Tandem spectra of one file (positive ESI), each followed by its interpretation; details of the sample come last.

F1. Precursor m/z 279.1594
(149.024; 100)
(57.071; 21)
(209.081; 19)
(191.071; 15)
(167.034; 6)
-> Ion C16H23O4+, likely [M+H]+ of C16H22O4; structure open. Estimated probability 0.96. RT = 13.2 min Energy setting: 27.5.
Candidates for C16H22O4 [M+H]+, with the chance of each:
- 2-O-pentan-2-yl 1-O-propyl benzene-1,2-dicarboxylate, CCCOC(=O)c1ccccc1C(=O)OC(C)CCC: 6%
- Dibutyl phthalate, CCCCOC(=O)c1ccccc1C(=O)OCCCC: 4%
- Diisobutyl phthalate, CC(C)COC(=O)c1ccccc1C(=O)OCC(C)C: 3%
- something else: 87%
Fragment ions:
- 209.081 = C11H13O4+
- 191.071 = C11H11O3+
- 167.034 = C8H7O4+
- 149.024 = C8H5O3+
- 57.071 = C4H9+

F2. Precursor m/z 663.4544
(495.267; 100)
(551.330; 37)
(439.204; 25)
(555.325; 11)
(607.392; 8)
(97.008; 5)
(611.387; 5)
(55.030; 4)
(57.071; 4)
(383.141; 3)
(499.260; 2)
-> [M+H]+, C42H63O4P, CC(C)(C)c1ccc(OP(=O)(Oc2ccc(C(C)(C)C)cc2C(C)(C)C)Oc2ccc(C(C)(C)C)cc2C(C)(C)C)c(C(C)(C)C)c1, Tris(2,4-di-tert-butylphenyl)phosphate [level 2]. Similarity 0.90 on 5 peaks. RT = 13.4 min Energy setting: 27.5.
Fragment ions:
- 607.392 = C38H56O4P+
- 551.330 = C34H48O4P+
- 495.267 = C30H40O4P+
- 439.204 = C26H32O4P+

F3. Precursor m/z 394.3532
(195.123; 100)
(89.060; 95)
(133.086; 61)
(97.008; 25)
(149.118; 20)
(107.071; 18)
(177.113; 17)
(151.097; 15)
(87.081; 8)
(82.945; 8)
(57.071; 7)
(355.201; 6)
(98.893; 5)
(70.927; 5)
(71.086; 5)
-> Ion C21H48NO5+, likely [M+NH4]+ of C21H44O5; structure open. Estimated probability 0.96. RT = 13.1 min Energy setting: 27.5.
Candidates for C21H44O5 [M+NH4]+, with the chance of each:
- 2-[2-[2-(2-tridecoxyethoxy)ethoxy]ethoxy]ethanol, CCCCCCCCCCCCCOCCOCCOCCOCCO: 13%
- 2-[2-[2-(2-tridecan-7-yloxyethoxy)ethoxy]ethoxy]ethanol, CCCCCCC(CCCCCC)OCCOCCOCCOCCO: 6%
- CCCCCCCCCCCC(C)OCCOCCOCCOCCO (in silico): 4%
- something else: 77%
Fragment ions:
- 195.123 = C8H19O5+
- 151.097 = C6H15O4+
- 149.118 = C7H17O3+
- 107.071 = C4H11O3+
- 87.081 = C5H11O+
- 71.086 = C5H11+
- 57.071 = C4H9+

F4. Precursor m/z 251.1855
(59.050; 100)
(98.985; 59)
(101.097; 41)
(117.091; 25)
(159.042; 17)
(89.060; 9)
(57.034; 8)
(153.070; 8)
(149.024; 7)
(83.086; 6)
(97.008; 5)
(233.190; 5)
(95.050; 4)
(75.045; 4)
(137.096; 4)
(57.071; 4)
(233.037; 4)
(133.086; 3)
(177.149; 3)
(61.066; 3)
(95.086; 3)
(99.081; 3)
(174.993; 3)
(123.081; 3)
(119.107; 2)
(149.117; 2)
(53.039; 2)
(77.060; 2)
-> Ion C12H27O5+, likely [M+H]+ of C12H26O5; structure open. Estimated probability 0.98. RT = 13.1 min Energy setting: 27.5.
Candidates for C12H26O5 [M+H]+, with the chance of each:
- Tetrapropylene glycol, CC(O)COC(C)COC(C)COC(C)CO: 31%
- 1-[2-[2-(2-hydroxypropoxy)propoxy]propoxy]propan-2-ol, CC(O)COCC(C)OCC(C)OCC(C)O: 6%
- 3-[3-[3-(3-hydroxypropoxy)propoxy]propoxy]propan-1-ol, OCCCOCCCOCCCOCCCO: 5%
- CC(O)COC(C)COCC(C)OCC(C)O: 3%
- something else: 55%
Fragment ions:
- 117.091 = C6H13O2+
- 101.097 = C6H13O+
- 95.050 = C6H7O+
- 89.060 = C4H9O2+
- 83.086 = C6H11+
- 59.050 = C3H7O+
- 57.034 = C3H5O+

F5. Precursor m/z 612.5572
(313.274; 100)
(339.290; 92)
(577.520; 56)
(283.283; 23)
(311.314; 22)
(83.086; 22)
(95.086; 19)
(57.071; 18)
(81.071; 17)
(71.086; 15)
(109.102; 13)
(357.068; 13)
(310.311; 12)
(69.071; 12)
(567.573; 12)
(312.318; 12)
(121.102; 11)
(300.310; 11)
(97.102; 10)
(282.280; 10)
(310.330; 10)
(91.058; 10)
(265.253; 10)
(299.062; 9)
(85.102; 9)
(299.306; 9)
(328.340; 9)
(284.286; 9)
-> [M+NH4]+ of DG 16:0_18:1, C37H70O5 (rule-based lipid annotation). RT = 13.3 min Energy setting: 27.5.
Fragment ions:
- 577.520 = C37H69O4+
- 339.290 = C21H39O3+
- 313.274 = C19H37O3+
- 310.311 = C20H40NO+
- 282.280 = C18H36NO+
- 265.253 = C18H33O+
- 121.102 = C9H13+
- 109.102 = C8H13+
- 97.102 = C7H13+
- 95.086 = C7H11+
- 85.102 = C6H13+
- 83.086 = C6H11+
- 81.071 = C6H9+
- 71.086 = C5H11+
- 69.071 = C5H9+
- 57.071 = C4H9+

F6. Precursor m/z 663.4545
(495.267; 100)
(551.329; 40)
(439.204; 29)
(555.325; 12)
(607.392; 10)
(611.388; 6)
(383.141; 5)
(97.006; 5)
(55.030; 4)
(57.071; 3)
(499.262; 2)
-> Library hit: Tris(2,4-di-tert-butylphenyl)phosphate; C42H63O4P; [M+H]+; CC(C)(C)c1ccc(OP(=O)(Oc2ccc(C(C)(C)C)cc2C(C)(C)C)Oc2ccc(C(C)(C)C)cc2C(C)(C)C)c(C(C)(C)C)c1. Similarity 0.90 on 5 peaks. RT = 13.2 min Energy setting: 27.5.
Fragment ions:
- 607.392 = C38H56O4P+
- 551.329 = C34H48O4P+
- 495.267 = C30H40O4P+
- 439.204 = C26H32O4P+
- 383.141 = C22H24O4P+

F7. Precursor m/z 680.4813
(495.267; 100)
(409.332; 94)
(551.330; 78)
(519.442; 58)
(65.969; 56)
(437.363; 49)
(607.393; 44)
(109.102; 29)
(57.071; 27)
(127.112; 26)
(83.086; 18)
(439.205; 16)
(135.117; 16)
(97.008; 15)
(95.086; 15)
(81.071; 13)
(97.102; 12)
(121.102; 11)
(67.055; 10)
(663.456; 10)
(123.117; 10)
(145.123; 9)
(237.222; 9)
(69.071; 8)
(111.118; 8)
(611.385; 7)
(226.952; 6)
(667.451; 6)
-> The ion is C42H67NO4P+. This ion alone may not settle the call. Estimated probability 0.97. RT = 13.4 min Energy setting: 27.5.
Fragment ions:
- 663.456 = C42H64O4P+
- 607.393 = C38H56O4P+
- 551.330 = C34H48O4P+
- 495.267 = C30H40O4P+
- 439.205 = C26H32O4P+
- 237.222 = C16H29O+
- 135.117 = C10H15+
- 127.112 = C8H15O+
- 123.117 = C9H15+
- 121.102 = C9H13+
- 111.118 = C8H15+
- 109.102 = C8H13+
- 97.102 = C7H13+
- 95.086 = C7H11+
- 83.086 = C6H11+
- 81.071 = C6H9+
- 69.071 = C5H9+
- 67.055 = C5H7+
- 57.071 = C4H9+

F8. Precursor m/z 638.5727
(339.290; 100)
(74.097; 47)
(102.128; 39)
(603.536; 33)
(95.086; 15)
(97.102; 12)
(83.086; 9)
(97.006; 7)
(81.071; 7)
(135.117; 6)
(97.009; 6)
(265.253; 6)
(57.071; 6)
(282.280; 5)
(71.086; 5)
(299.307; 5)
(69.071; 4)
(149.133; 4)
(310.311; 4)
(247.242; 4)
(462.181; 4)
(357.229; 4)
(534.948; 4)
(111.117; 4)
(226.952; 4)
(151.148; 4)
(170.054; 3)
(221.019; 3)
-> The ion is C39H76NO5+. Estimated probability 1.00. RT = 13.4 min Energy setting: 27.5.
Fragment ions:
- 603.536 = C39H71O4+
- 339.290 = C21H39O3+
- 310.311 = C20H40NO+
- 282.280 = C18H36NO+
- 265.253 = C18H33O+
- 247.242 = C18H31+
- 149.133 = C11H17+
- 135.117 = C10H15+
- 97.102 = C7H13+
- 95.086 = C7H11+
- 83.086 = C6H11+
- 81.071 = C6H9+
- 71.086 = C5H11+
- 69.071 = C5H9+
- 57.071 = C4H9+

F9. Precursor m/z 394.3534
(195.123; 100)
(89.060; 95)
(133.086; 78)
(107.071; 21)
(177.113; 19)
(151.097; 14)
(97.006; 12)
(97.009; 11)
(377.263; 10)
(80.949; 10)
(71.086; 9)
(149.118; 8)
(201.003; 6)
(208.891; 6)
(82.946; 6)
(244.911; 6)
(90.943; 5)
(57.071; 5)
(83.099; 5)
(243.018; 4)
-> Ion C21H48NO5+, likely [M+NH4]+ of C21H44O5; structure open. Estimated probability 0.96. RT = 13.3 min Energy setting: 27.5.
Candidates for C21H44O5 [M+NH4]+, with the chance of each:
- 2-[2-[2-(2-tridecoxyethoxy)ethoxy]ethoxy]ethanol, CCCCCCCCCCCCCOCCOCCOCCOCCO: 13%
- 2-[2-[2-(2-tridecan-7-yloxyethoxy)ethoxy]ethoxy]ethanol, CCCCCCC(CCCCCC)OCCOCCOCCOCCO: 6%
- CCCCCCCCCCCC(C)OCCOCCOCCOCCO (in silico): 4%
- something else: 77%
Fragment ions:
- 195.123 = C8H19O5+
- 151.097 = C6H15O4+
- 149.118 = C7H17O3+
- 107.071 = C4H11O3+
- 71.086 = C5H11+
- 57.071 = C4H9+

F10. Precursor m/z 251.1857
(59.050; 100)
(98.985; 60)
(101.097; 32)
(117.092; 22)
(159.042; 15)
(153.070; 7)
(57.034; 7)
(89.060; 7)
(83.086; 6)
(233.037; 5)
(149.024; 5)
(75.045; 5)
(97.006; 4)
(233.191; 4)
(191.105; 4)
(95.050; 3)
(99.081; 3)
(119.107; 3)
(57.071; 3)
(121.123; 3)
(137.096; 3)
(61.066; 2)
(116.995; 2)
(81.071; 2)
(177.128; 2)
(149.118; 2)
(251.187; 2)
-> Ion C12H27O5+, likely [M+H]+ of C12H26O5; structure open. Estimated probability 0.98. RT = 13.3 min Energy setting: 27.5.
Candidates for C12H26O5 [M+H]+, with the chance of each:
- Tetrapropylene glycol, CC(O)COC(C)COC(C)COC(C)CO: 31%
- 1-[2-[2-(2-hydroxypropoxy)propoxy]propoxy]propan-2-ol, CC(O)COCC(C)OCC(C)OCC(C)O: 6%
- 3-[3-[3-(3-hydroxypropoxy)propoxy]propoxy]propan-1-ol, OCCCOCCCOCCCOCCCO: 5%
- CC(O)COC(C)COCC(C)OCC(C)O: 3%
- something else: 55%
Fragment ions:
- 251.187 = precursor
- 117.092 = C6H13O2+
- 101.097 = C6H13O+
- 89.060 = C4H9O2+
- 83.086 = C6H11+
- 75.045 = C3H7O2+
- 59.050 = C3H7O+
- 57.034 = C3H5O+

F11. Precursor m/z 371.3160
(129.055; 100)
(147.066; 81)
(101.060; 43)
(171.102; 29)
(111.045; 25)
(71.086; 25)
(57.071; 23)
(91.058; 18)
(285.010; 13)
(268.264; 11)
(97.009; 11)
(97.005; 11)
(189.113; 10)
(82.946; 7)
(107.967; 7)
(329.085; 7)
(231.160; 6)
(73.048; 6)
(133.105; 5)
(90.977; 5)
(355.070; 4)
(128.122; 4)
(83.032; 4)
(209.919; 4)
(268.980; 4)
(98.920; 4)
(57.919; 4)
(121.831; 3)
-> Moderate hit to Di(2-ethylhexyl) adipate, C(C)CCC(CC)COC(=O)CCCCC(=O)OCC(CC)CCCC; C22H42O4 as [M+H]+. The formula is firmer than the structure. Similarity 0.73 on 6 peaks. RT = 13.3 min Energy setting: 27.5.
Fragment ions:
- 147.066 = C6H11O4+
- 129.055 = C6H9O3+
- 111.045 = C6H7O2+
- 101.060 = C5H9O2+
- 71.086 = C5H11+
- 57.071 = C4H9+

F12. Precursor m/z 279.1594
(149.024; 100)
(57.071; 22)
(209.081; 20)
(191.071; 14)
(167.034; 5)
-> Ion C16H23O4+, likely [M+H]+ of C16H22O4; structure open. Estimated probability 0.96. RT = 13.3 min Energy setting: 27.5.
Candidates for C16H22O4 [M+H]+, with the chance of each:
- 2-O-pentan-2-yl 1-O-propyl benzene-1,2-dicarboxylate, CCCOC(=O)c1ccccc1C(=O)OC(C)CCC: 6%
- Dibutyl phthalate, CCCCOC(=O)c1ccccc1C(=O)OCCCC: 4%
- Diisobutyl phthalate, CC(C)COC(=O)c1ccccc1C(=O)OCC(C)C: 3%
- something else: 87%
Fragment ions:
- 209.081 = C11H13O4+
- 191.071 = C11H11O3+
- 167.034 = C8H7O4+
- 149.024 = C8H5O3+
- 57.071 = C4H9+

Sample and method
Species: Homo sapiens
Mass spectrometer: Thermo Q Exactive Orbitrap
Time: day 12
Strain: TERT-hWA
Extract: hexane phase
Method: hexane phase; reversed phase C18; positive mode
Material: Adipocyte spheroids
Treatment: adipogenic differentiation cocktail
Title: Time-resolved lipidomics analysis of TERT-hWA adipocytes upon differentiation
